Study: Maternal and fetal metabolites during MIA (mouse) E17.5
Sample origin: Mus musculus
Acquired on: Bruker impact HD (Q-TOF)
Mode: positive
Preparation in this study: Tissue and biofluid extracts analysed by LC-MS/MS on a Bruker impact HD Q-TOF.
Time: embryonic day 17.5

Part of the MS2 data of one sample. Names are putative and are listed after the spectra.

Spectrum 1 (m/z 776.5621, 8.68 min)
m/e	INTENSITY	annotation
184.0726	1.00	C5H15NO4P+
385.2683	0.25	C18H42O6P+
776.5557	0.22	C45H79NO7P+ precursor
597.4868	0.17
392.2885	0.17	C20H43NO4P+
721.4771	0.14
386.2740	0.12
146.9846	0.12	C4H4O4P+
389.2950	0.08
635.5372	0.08	C43H71O3+
307.3058	0.07
774.6428	0.07
393.2978	0.06	C24H41O4+
125.0013	0.06
773.5326	0.05
774.5276	0.05
693.9905	0.05
575.4979	0.05	C37H67O4+
508.2800	0.04	C27H43NO6P+
637.5634	0.04
185.0739	0.04
239.2413	0.04
81.0688	0.04
135.1136	0.04
354.2840	0.04
774.5778	0.04
147.1088	0.03
141.0695	0.03
Spectrum 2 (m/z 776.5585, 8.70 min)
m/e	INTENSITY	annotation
184.0721	1.00	C5H15NO4P+
776.5563	0.34	C45H79NO7P+ precursor
385.2737	0.20	C25H37O3+
146.9813	0.15
721.4758	0.12
575.4948	0.07
635.5385	0.07	C43H71O3+
636.5481	0.06	C39H75NO3P+
597.4857	0.05
387.2914	0.05
392.2880	0.05
774.5714	0.04
591.5411	0.04
693.9871	0.04
294.3122	0.04
185.0787	0.04
601.5247	0.03
774.6522	0.03
773.5941	0.03
133.1062	0.03
386.2767	0.03
86.0971	0.03
393.2968	0.03
598.4869	0.03
774.5298	0.03
390.2704	0.03
184.0209	0.03
722.4589	0.03
Spectrum 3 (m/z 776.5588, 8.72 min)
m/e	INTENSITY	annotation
184.0724	1.00	C5H15NO4P+
385.2727	0.25	C25H37O3+
776.5563	0.19	C45H79NO7P+ precursor
146.9803	0.17
386.2809	0.10
597.4896	0.08
392.2904	0.08	C20H43NO4P+
774.6311	0.08
387.2893	0.06	C25H39O3+
294.3181	0.05
635.5359	0.05
773.6364	0.05
185.0751	0.04
774.5704	0.04
598.4757	0.04
575.4958	0.04
121.1004	0.04
774.5447	0.04
149.1308	0.03
307.2879	0.03
722.4718	0.03
131.0814	0.03
264.2714	0.03
721.4615	0.03
772.6326	0.03
639.5681	0.03
773.5460	0.03
772.6039	0.03
Spectrum 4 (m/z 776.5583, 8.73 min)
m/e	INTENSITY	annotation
184.0717	1.00	C5H15NO4P+
776.5590	0.34	C45H79NO7P+ precursor
385.2736	0.34	C25H37O3+
597.4861	0.17
392.2923	0.16
146.9809	0.12
721.4793	0.12
635.5428	0.10
386.2770	0.10
774.5471	0.09
389.3025	0.09	C25H41O3+
125.0020	0.08
774.6342	0.06
81.0713	0.05
575.4882	0.05
721.3580	0.05
773.5873	0.05
508.2784	0.04	C27H43NO6P+
105.0593	0.04
722.4850	0.04
97.1020	0.04
133.1015	0.04
185.0740	0.04
641.5342	0.04
731.4940	0.04
735.9621	0.04
307.2904	0.04
119.0854	0.03
Spectrum 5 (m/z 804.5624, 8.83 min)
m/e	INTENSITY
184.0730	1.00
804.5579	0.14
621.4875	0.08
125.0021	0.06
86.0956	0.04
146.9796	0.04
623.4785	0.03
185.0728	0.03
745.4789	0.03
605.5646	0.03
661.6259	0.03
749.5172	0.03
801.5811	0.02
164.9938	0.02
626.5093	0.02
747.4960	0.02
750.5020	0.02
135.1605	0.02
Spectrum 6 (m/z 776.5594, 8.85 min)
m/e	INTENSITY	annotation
184.0726	1.00	C5H15NO4P+
385.2765	0.20	C28H35N+•
776.5667	0.13
721.4858	0.10
597.4795	0.09
392.2934	0.08
774.6097	0.07
636.5522	0.06
591.5343	0.06	C38H71O4+
146.9803	0.06
635.5447	0.06
774.5828	0.05
389.3024	0.05	C25H41O3+
722.4758	0.05
386.2787	0.05
773.4745	0.04
575.5075	0.04
773.4388	0.04
773.5759	0.04
133.1080	0.03
508.2808	0.03
201.1634	0.03
294.3182	0.03
109.0998	0.02
631.5753	0.02
509.2797	0.02
598.4973	0.02
393.3006	0.02
Spectrum 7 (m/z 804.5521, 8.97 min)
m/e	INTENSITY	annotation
804.5526	1.00	C44H80NNaO8P+ precursor
184.0724	0.70
146.9819	0.61	C2H5NaO4P+
621.4842	0.33
745.4769	0.25	C41H71NaO8P+
623.4998	0.20
625.5136	0.18
747.4903	0.16	C41H73NaO8P+
749.5131	0.14	C43H74O8P+
622.4869	0.13
86.0970	0.10	C5H12N+
603.5392	0.07
624.5050	0.06
748.5002	0.06
746.4810	0.05
601.5193	0.05
750.5111	0.04
599.5009	0.04
802.5827	0.04
185.0791	0.03	C9H13O4+
602.5280	0.03
149.1355	0.03
121.1003	0.02
626.5250	0.02
313.2688	0.02
125.0007	0.02
489.2322	0.02
502.3353	0.02
Spectrum 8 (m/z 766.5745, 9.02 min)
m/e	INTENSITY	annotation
184.0731	1.00	C5H15NO4P+
627.5327	0.26	C41H71O4+
766.5778	0.23	C44H81NO7P+ precursor
185.0741	0.10
628.5379	0.08
341.3000	0.05
762.5836	0.04
124.9979	0.04
186.0780	0.04
764.5942	0.03
121.1011	0.03
146.9833	0.03
763.6080	0.03
86.0997	0.02
Spectrum 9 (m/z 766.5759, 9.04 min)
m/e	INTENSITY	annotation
184.0728	1.00	C5H15NO4P+
766.5787	0.28	C44H81NO7P+ precursor
627.5339	0.27	C41H71O4+
628.5410	0.12	C37H75NO4P+
185.0780	0.12
341.3040	0.08	C21H41O3+
124.9983	0.05
762.5955	0.04
629.5519	0.04
763.5397	0.04
763.6171	0.03
764.6061	0.03
186.0745	0.02
579.5199	0.02
133.1007	0.02
86.0959	0.02
Spectrum 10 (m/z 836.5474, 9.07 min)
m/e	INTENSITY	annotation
184.0726	1.00	C5H15NO4P+
651.5350	0.80
836.5432	0.33	C46H79NO10P+ precursor
652.5374	0.22
577.5248	0.11
834.5942	0.11
653.5474	0.10	C43H73O4+
124.9994	0.06	C2H6O4P+
341.3088	0.06
354.2992	0.05	C21H40NO3+
655.5678	0.05
578.5156	0.05
173.1332	0.04
649.5239	0.04
833.5834	0.04
654.5390	0.04
575.5102	0.04
656.5681	0.04
576.5043	0.04
832.5643	0.04
385.2737	0.04
81.0704	0.03
146.9798	0.03
579.5178	0.03
173.0453	0.03
651.4556	0.03
133.0997	0.03
833.5225	0.03
Spectrum 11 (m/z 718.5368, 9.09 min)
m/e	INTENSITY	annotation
184.0727	1.00	C5H15NO4P+
577.5168	0.63	C37H69O4+
718.5288	0.50	C39H77NO8P+ precursor
578.5230	0.27
579.5331	0.12	C37H71O4+
166.0618	0.11	C5H13NO3P+
577.4492	0.07
185.0728	0.06
716.6035	0.05
109.0989	0.05
716.8726	0.05
352.2938	0.04
675.2645	0.04
340.2972	0.04	C24H38N+
642.3732	0.04
337.2018	0.04
577.5698	0.04
226.0247	0.04
412.7870	0.04
578.5724	0.04
175.1291	0.03
309.2929	0.03
329.1954	0.03
559.5192	0.03
216.0564	0.03
667.4823	0.03
673.1619	0.03
575.4638	0.03
Spectrum 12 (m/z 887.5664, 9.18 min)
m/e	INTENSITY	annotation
627.5344	1.00	C41H71O4+
628.5372	0.33
341.3044	0.23	C21H41O3+
629.5420	0.17
283.0172	0.11
630.5576	0.09
269.2278	0.08
623.5005	0.08
123.1168	0.06	C9H15+
885.5408	0.06
627.4648	0.06
342.3090	0.06
341.2705	0.06
625.5215	0.06
267.2597	0.05
624.5006	0.05
626.5214	0.05
184.0744	0.04
884.4241	0.04
883.4916	0.04
884.5387	0.03
343.3097	0.03
629.4832	0.03
335.0945	0.02
603.5344	0.02
362.2838	0.02
583.3120	0.02
141.1685	0.02
Spectrum 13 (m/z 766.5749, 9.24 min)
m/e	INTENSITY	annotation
184.0730	1.00	C5H15NO4P+
766.5745	0.22	C44H81NO7P+ precursor
627.5352	0.19	C41H71O4+
185.0754	0.09
628.5386	0.09
763.6036	0.05
125.0001	0.05	C2H6O4P+
762.5984	0.05
341.3076	0.04
764.6162	0.03
342.3116	0.02
629.5350	0.02
579.5317	0.02
Spectrum 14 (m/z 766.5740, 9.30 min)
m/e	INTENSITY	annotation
184.0731	1.00	C5H15NO4P+
766.5751	0.53	C44H81NO7P+ precursor
627.5358	0.31	C41H71O4+
628.5339	0.15
763.5997	0.11
185.0759	0.09
762.5903	0.08
341.3058	0.05
186.0797	0.05
764.6033	0.05
629.5429	0.03
764.5513	0.02
763.5376	0.02
Spectrum 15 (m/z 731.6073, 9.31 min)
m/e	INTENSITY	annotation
184.0726	1.00	C5H15NO4P+
731.6067	0.17	C41H84N2O6P+ precursor
185.0773	0.05
124.9996	0.04
Spectrum 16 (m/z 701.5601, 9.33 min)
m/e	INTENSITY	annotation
184.0722	1.00	C5H15NO4P+
701.5583	0.27	C39H78N2O6P+ precursor
124.9991	0.05	C2H6O4P+
337.2713	0.03
185.0775	0.03
561.5195	0.03
339.2878	0.02
364.2596	0.02
Spectrum 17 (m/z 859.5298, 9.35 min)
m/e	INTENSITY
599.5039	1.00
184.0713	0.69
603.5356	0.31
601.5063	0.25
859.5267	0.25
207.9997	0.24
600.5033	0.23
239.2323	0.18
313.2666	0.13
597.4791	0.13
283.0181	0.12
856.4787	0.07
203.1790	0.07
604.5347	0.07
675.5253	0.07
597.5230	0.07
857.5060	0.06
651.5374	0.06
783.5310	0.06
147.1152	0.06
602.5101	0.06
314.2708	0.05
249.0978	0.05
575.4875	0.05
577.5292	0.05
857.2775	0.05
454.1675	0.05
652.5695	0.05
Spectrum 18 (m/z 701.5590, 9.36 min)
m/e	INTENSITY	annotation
184.0730	1.00	C5H15NO4P+
701.5596	0.28	C39H78N2O6P+ precursor
124.9995	0.04
364.2648	0.03
185.0754	0.03
339.2876	0.02
Spectrum 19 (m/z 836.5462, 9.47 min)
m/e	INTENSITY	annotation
651.5345	1.00
184.0733	0.73	C5H15NO4P+
652.5383	0.46
836.5381	0.38	C46H79NO10P+ precursor
577.5150	0.23	C37H69O4+
834.5998	0.20
653.5459	0.17	C43H73O4+
655.5623	0.10	C43H75O4+
341.3080	0.08
578.5301	0.06	C40H68NO+
576.5152	0.06
833.5965	0.06
834.5179	0.05
185.0750	0.05
651.4253	0.05
385.2790	0.05
654.5503	0.04
81.0703	0.04	C6H9+
834.7136	0.04
832.5902	0.04
129.0691	0.03
398.2662	0.03
575.4982	0.03
354.2947	0.03
171.1188	0.03
267.2585	0.02
146.9796	0.02
124.9992	0.02
Spectrum 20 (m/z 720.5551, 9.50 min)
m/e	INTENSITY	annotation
184.0726	1.00	C5H15NO4P+
720.5544	0.35	C39H79NO8P+ precursor
577.5172	0.23	C37H69O4+
718.5413	0.11
578.5267	0.11	C33H73NO4P+
185.0746	0.07
124.9994	0.05	C2H6O4P+
717.5623	0.04
104.1061	0.03
579.5256	0.02
239.2360	0.02
361.2696	0.02
577.4557	0.02
Spectrum 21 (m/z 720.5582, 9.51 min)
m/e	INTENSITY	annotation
184.0729	1.00	C5H15NO4P+
720.5686	0.20
577.5216	0.16
718.5477	0.11
185.0761	0.09
578.5295	0.05
717.5458	0.04
149.1318	0.02
579.5181	0.02
Spectrum 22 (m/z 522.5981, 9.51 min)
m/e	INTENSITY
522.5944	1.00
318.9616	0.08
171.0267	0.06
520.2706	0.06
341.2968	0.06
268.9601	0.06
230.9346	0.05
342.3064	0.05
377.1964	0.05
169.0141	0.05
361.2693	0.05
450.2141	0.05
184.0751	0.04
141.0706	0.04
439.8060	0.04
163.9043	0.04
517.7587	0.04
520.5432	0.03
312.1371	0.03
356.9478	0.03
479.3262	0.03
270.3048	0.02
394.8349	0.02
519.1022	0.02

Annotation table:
1 (776.5621): The ion is C45H79NO7P+. Class: Glycerophospholipids.
2 (776.5585): The ion is C45H79NO7P+. Class: Glycerophospholipids.
3 (776.5588): The ion is C45H79NO7P+. Class: Glycerophospholipids.
4 (776.5583): The ion is C45H79NO7P+. Class: Glycerophospholipids.
5 (804.5624): No annotation.
6 (776.5594): The ion is C45H79NO7P+. Class: Glycerophospholipids.
7 (804.5521): The ion is C44H80NNaO8P+. Class: Glycerophospholipids.
8 (766.5745): The ion is C44H81NO7P+. Class: Glycerophospholipids.
9 (766.5759): Level 3: PC O-36:5 | C44H80NO7P | [M+H]+.
10 (836.5474): C46H79NO10P+; most likely C46H78NO10P as [M+H]+. No structure assigned. Class: Glycerophospholipids.
11 (718.5368): The ion is C39H77NO8P+. Class: Glycerophospholipids.
12 (887.5664): C47H84O13P+; most likely C47H83O13P as [M+H]+. No structure assigned. Class: Glycerophospholipids.
13 (766.5749): ether phosphatidylcholine; PC O-36:5; C44H80NO7P; [M+H]+.
14 (766.5740): Level 3: PC O-36:5 | C44H80NO7P | [M+H]+.
15 (731.6073): sphingomyelin; SM 36:1;O2; C41H83N2O6P; [M+H]+.
16 (701.5601): [M+H]+ of SM 34:2;O2, C39H77N2O6P (rule-based lipid annotation). Sum composition; the individual chains are not resolved.
17 (859.5298): No annotation.
18 (701.5590): sphingomyelin; SM 34:2;O2; C39H77N2O6P; [M+H]+.
19 (836.5462): C46H79NO10P+; most likely C46H78NO10P as [M+H]+. No structure assigned. Class: Glycerophospholipids.
20 (720.5551): Level 3: PC 31:0 | C39H78NO8P | [M+H]+.
21 (720.5582): Lipid PC 31:0 (C39H78NO8P, [M+H]+); chains and positions are not fixed.
22 (522.5981): Not annotated.
